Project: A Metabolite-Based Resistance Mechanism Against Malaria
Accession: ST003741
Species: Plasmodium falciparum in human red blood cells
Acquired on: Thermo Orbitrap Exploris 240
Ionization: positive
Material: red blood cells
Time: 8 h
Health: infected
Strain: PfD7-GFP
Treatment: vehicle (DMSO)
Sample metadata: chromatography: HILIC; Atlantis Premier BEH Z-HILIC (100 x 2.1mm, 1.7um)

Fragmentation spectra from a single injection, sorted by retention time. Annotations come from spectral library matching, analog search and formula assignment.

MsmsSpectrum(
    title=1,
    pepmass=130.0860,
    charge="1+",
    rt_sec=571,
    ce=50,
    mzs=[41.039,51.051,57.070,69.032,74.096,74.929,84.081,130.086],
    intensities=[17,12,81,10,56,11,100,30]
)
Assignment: Ion C6H12NO2+, likely [M+H]+ of C6H11NO2; structure open.
Structure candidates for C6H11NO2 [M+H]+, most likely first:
  0.21 Pipecolic acid, O=C(O)C1CCCCN1
  0.03 2-imino-4-methylpentanoic acid, CC(C)CC(=N)C(=O)O
  0.76 not listed
Peak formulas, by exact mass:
  130.086: precursor
  84.081: C5H10N+ (loss of CH2O2)
  74.096: C4H12N+ (loss of C2O2)
  57.070: C4H9+ (loss of C2H3NO2)
  41.039: C3H5+ (loss of C3H7NO2)

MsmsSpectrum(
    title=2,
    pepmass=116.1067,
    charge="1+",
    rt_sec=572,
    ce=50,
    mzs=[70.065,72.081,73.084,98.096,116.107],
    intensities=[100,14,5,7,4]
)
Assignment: Composition C6H14NO+; not identified further.
Peak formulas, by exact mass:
  116.107: precursor
  98.096: C6H12N+ (loss of H2O)
  72.081: C4H10N+ (loss of C2H4O)
  70.065: C4H8N+ (loss of C2H6O)

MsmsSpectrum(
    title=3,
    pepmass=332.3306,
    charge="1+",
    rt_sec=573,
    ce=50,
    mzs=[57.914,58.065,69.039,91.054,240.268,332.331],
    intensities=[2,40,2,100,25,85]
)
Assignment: Composition C23H42N+; not identified further.
Peak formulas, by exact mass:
  332.331: precursor
  240.268: C16H34N+ (loss of C7H8)
  91.054: C7H7+
  58.065: C3H8N+

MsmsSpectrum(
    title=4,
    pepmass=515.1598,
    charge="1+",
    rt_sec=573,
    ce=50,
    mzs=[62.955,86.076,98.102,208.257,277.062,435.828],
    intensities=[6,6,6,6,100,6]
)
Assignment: Composition C16H36KN4O8S2+; not identified further. This ion alone may not settle the call.

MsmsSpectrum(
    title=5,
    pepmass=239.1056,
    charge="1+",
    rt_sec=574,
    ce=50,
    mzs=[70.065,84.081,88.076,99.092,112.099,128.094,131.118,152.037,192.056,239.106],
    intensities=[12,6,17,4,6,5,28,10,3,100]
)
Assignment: 4-(2-Hydroxyethyl)-1-piperazineethanesulfonic acid, C8H18N2O4S, [M+H]+, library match (level 2). SMILES O=S(=O)([O-])CCN1CC[NH+](CCO)CC1.
Peak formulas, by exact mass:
  239.106: precursor
  152.037: C4H10NO3S+ (loss of C4H9NO)
  131.118: C6H15N2O+ (loss of C2H4O3S)
  99.092: C5H11N2+ (loss of C3H8O4S)
  88.076: C4H10NO+ (loss of C4H9NO3S)
  84.081: C5H10N+ (loss of C3H9NO4S)
  70.065: C4H8N+ (loss of C4H11NO4S)

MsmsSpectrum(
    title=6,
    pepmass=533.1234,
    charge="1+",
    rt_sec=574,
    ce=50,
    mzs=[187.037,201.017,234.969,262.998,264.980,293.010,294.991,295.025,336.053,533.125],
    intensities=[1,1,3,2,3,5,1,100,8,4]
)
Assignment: No annotation.

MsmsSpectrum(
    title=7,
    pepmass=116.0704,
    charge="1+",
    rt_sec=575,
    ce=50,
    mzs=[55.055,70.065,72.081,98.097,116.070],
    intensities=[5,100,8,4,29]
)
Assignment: Ion C5H10NO2+, likely [M+H]+ of C5H9NO2; structure open.
Structure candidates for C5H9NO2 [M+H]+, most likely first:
  0.15 1-methylazetidine-2-carboxylic acid, CN1CCC1C(=O)O
  0.06 Proline, O=C(O)C1CCCN1
  0.79 not listed
Peak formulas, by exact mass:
  116.070: precursor
  72.081: C4H10N+ (loss of CO2)
  70.065: C4H8N+ (loss of CH2O2)
  55.055: C4H7+ (loss of CH3NO2)

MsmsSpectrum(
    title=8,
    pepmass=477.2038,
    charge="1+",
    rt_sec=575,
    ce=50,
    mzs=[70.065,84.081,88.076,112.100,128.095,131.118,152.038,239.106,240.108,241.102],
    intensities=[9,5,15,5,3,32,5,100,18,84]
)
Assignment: Composition C16H37N4O8S2+; not identified further.
Peak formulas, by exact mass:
  241.102: C7H17N2O7+
  152.038: C4H10NO3S+
  131.118: C6H15N2O+
  88.076: C4H10NO+
  84.081: C5H10N+
  70.065: C4H8N+

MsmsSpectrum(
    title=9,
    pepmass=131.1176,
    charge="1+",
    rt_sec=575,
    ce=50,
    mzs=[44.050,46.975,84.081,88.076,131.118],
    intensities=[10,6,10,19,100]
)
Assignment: Composition C6H15N2O+; not identified further. May be an in-source fragment.
Peak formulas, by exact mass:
  131.118: precursor
  88.076: C4H10NO+ (loss of C2H5N)
  84.081: C5H10N+ (loss of CH5NO)
  44.050: C2H6N+ (loss of C4H9NO)

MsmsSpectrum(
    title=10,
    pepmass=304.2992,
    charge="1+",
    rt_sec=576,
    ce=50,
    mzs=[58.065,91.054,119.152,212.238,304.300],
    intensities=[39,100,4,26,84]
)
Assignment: Benzododecinium, CCCCCCCCCCCC[N+](C)(C)Cc1ccccc1 or a close isomer (C21H38N, [M]+).
Structure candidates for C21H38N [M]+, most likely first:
  0.97 Benzododecinium, CCCCCCCCCCCC[N+](C)(C)Cc1ccccc1
  0.03 not listed
Peak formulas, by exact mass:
  304.300: precursor
  212.238: C14H30N+ (loss of C7H8)
  91.054: C7H7+
  58.065: C3H8N+

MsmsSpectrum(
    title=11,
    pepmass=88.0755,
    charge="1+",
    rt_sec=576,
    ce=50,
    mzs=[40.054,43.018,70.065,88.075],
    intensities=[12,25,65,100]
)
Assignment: Composition C4H10NO+; not identified further. May be an in-source fragment.
Peak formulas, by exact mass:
  88.075: precursor
  70.065: C4H8N+ (loss of H2O)
  43.018: C2H3O+ (loss of C2H7N)

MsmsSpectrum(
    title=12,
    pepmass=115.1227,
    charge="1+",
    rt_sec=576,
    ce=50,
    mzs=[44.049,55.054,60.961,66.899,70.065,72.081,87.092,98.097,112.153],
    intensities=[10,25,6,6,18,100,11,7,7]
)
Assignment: Ion C6H15N2+, likely [M+H]+ of C6H14N2; structure open.
Structure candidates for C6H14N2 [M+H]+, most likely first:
  0.05 2,4,5-trimethylimidazolidine, CC1NC(C)C(C)N1
  0.04 2-methyl-1,3-diazepane, CC1NCCCCN1
  0.04 N'-ethenylbutane-1,4-diamine, C=CNCCCCN
  0.03 2-(aziridin-1-yl)-2-methylpropan-1-amine, CC(C)(CN)N1CC1
  0.84 not listed
Peak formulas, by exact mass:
  98.097: C6H12N+ (loss of NH3)
  87.092: C4H11N2+ (loss of C2H4)
  72.081: C4H10N+ (loss of C2H5N)
  70.065: C4H8N+ (loss of C2H7N)
  55.054: C4H7+ (loss of C2H8N2)
  44.049: C2H6N+ (loss of C4H9N)

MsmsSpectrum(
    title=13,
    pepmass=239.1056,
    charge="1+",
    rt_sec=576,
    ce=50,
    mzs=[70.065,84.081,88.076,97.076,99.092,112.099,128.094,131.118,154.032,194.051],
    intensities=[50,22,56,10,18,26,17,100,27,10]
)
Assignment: Formula C8H18N2O4S, ion [M+H]+. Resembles 4-(2-Hydroxyethyl)-1-piperazineethanesulfonic acid (O=S(=O)([O-])CCN1CC[NH+](CCO)CC1) but not peak for peak; possibly an isomer.
Peak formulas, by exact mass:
  131.118: C6H15N2O+ (loss of C2H4O3S)
  99.092: C5H11N2+ (loss of C3H8O4S)
  97.076: C5H9N2+ (loss of C3H10O4S)
  88.076: C4H10NO+ (loss of C4H9NO3S)
  84.081: C5H10N+ (loss of C3H9NO4S)
  70.065: C4H8N+ (loss of C4H11NO4S)

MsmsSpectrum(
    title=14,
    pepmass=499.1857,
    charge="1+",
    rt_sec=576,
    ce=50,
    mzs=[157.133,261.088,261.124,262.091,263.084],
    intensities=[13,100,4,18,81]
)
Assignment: Composition C16H36N4NaO8S2+; not identified further. This ion alone may not settle the call.
Peak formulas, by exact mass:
  157.133: C8H17N2O+

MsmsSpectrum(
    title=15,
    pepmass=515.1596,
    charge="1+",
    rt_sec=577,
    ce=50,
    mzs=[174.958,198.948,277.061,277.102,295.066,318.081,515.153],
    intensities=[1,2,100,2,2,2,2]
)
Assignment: Composition C16H36KN4O8S2+; not identified further. This ion alone may not settle the call.

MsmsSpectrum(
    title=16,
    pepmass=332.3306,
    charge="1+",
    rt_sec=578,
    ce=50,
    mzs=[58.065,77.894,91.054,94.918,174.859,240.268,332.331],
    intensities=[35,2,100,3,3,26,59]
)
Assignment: Composition C23H42N+; not identified further. Likely class: Benzene and substituted derivatives.
Peak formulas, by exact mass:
  332.331: precursor
  240.268: C16H34N+ (loss of C7H8)
  91.054: C7H7+
  58.065: C3H8N+

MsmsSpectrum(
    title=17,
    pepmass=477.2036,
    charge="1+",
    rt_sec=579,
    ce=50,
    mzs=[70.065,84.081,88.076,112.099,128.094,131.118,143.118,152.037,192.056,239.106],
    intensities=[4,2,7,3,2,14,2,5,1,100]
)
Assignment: Composition C16H37N4O8S2+; not identified further.
Peak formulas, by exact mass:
  152.037: C4H10NO3S+
  131.118: C6H15N2O+
  88.076: C4H10NO+

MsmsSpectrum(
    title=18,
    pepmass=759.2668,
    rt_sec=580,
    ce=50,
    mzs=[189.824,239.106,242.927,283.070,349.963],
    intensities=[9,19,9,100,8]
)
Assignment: Not annotated.

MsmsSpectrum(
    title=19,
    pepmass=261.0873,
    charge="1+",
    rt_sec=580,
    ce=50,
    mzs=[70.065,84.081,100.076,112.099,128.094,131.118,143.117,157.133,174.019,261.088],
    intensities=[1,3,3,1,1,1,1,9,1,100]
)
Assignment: Best structure, with high confidence: 4-(2-Hydroxyethyl)-1-piperazineethanesulfonic acid, O=S(=O)(O)CCN1CCN(CCO)CC1 (C8H18N2O4S, [M+Na]+).
Structure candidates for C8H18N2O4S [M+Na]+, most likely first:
  0.98 4-(2-Hydroxyethyl)-1-piperazineethanesulfonic acid, O=S(=O)(O)CCN1CCN(CCO)CC1
  0.02 not listed
Peak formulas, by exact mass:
  261.088: precursor
  174.019: C4H9NNaO3S+ (loss of C4H9NO)
  157.133: C8H17N2O+ (loss of HNaO3S)
  143.117: C7H15N2O+ (loss of CH3NaO3S)
  131.118: C6H15N2O+ (loss of C2H3NaO3S)
  100.076: C5H10NO+ (loss of C3H8NNaO3S)
  84.081: C5H10N+ (loss of C3H8NNaO4S)
  70.065: C4H8N+ (loss of C4H10NNaO4S)

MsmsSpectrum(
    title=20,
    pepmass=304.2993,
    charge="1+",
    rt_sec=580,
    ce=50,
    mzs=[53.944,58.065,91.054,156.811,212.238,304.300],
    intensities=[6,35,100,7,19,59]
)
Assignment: Composition C21H38N+; not identified further.
Peak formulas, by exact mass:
  304.300: precursor
  212.238: C14H30N+ (loss of C7H8)
  91.054: C7H7+
  58.065: C3H8N+

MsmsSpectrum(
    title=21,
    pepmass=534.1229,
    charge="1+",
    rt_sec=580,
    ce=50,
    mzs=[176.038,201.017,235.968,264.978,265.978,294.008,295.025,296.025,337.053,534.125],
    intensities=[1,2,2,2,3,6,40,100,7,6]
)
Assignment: Not annotated.

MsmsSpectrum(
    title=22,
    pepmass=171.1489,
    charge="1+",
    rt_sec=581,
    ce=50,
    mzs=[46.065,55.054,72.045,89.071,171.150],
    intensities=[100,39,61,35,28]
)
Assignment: Ion C9H19N2O+, likely [M+H]+ of C9H18N2O; structure open.
Structure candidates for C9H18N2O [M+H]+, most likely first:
  0.31 3-Cyclohexyl-1,1-dimethylurea, CN(C)C(=O)NC1CCCCC1
  0.69 not listed
Peak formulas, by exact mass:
  171.150: precursor
  89.071: C3H9N2O+ (loss of C6H10)
  72.045: C3H6NO+ (loss of C6H13N)
  55.054: C4H7+ (loss of C5H12N2O)
  46.065: C2H8N+ (loss of C7H11NO)

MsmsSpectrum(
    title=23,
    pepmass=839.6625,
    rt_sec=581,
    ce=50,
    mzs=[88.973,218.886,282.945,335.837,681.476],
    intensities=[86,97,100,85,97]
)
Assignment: No confident match or formula.

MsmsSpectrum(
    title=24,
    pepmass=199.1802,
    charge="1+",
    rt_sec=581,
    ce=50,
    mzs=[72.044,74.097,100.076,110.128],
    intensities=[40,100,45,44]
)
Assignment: Ion C11H23N2O+, likely [M+H]+ of C11H22N2O; structure open.
Peak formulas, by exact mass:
  100.076: C5H10NO+ (loss of C6H13N)
  74.097: C4H12N+ (loss of C7H11NO)
  72.044: C3H6NO+ (loss of C8H17N)

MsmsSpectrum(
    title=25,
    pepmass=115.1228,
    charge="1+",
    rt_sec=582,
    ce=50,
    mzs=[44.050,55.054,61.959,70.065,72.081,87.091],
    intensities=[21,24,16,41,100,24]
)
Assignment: Ion C6H15N2+, likely [M+H]+ of C6H14N2; structure open.
Structure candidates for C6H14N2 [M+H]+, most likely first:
  0.05 2,4,5-trimethylimidazolidine, CC1NC(C)C(C)N1
  0.04 2-methyl-1,3-diazepane, CC1NCCCCN1
  0.04 N'-ethenylbutane-1,4-diamine, C=CNCCCCN
  0.03 2-(aziridin-1-yl)-2-methylpropan-1-amine, CC(C)(CN)N1CC1
  0.84 not listed
Peak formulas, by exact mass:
  87.091: C4H11N2+ (loss of C2H4)
  72.081: C4H10N+ (loss of C2H5N)
  70.065: C4H8N+ (loss of C2H7N)
  55.054: C4H7+ (loss of C2H8N2)
  44.050: C2H6N+ (loss of C4H9N)

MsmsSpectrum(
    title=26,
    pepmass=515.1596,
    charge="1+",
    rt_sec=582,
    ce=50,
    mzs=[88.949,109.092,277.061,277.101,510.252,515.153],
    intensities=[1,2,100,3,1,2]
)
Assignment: Composition C16H36KN4O8S2+; not identified further. This ion alone may not settle the call.

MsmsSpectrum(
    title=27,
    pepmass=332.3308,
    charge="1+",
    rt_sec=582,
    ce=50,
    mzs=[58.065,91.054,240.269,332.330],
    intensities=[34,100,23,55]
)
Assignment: Benzyl-dimethyl-tetradecylammonium, CCCCCCCCCCCCCC[N+](C)(C)Cc1ccccc1 or a close isomer (C23H42N, [M]+).
Structure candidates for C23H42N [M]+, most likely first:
  0.97 Benzyl-dimethyl-tetradecylammonium, CCCCCCCCCCCCCC[N+](C)(C)Cc1ccccc1
  0.03 not listed
Peak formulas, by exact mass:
  332.330: precursor
  240.269: C16H34N+ (loss of C7H8)
  91.054: C7H7+
  58.065: C3H8N+

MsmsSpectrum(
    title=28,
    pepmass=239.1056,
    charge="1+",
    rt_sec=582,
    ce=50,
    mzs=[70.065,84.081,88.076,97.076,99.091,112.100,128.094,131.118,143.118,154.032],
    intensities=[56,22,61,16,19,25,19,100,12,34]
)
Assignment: Tentative: 4-(2-Hydroxyethyl)-1-piperazineethanesulfonic acid (C8H18N2O4S, [M+H]+), O=S(=O)([O-])CCN1CC[NH+](CCO)CC1, or a close isomer.
Peak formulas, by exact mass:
  143.118: C7H15N2O+ (loss of CH4O3S)
  131.118: C6H15N2O+ (loss of C2H4O3S)
  99.091: C5H11N2+ (loss of C3H8O4S)
  97.076: C5H9N2+ (loss of C3H10O4S)
  88.076: C4H10NO+ (loss of C4H9NO3S)
  84.081: C5H10N+ (loss of C3H9NO4S)
  70.065: C4H8N+ (loss of C4H11NO4S)

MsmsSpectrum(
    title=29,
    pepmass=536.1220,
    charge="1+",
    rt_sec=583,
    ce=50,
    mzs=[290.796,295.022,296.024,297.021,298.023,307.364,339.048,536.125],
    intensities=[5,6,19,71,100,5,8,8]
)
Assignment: Not annotated.

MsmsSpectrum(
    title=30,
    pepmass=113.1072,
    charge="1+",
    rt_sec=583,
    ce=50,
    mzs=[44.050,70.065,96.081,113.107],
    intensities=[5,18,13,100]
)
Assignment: Composition C6H13N2+; not identified further.
Structure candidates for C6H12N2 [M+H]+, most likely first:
  0.06 2,4,5-trimethyl-2,3-dihydro-1H-imidazole, CC1=C(C)NC(C)N1
  0.06 5,6-dimethyl-1,2,3,6-tetrahydropyrazine, CC1=NCCNC1C
  0.06 1,2,3,6,7,8-hexahydro-1,4-diazocine, C1=NCCNCCC1
  0.03 1-[(2R)-pyrrolidin-2-yl]ethanimine, CC(=N)C1CCCN1
  0.79 not listed
Peak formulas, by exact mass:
  113.107: precursor
  96.081: C6H10N+ (loss of NH3)
  70.065: C4H8N+ (loss of C2H5N)
  44.050: C2H6N+ (loss of C4H7N)
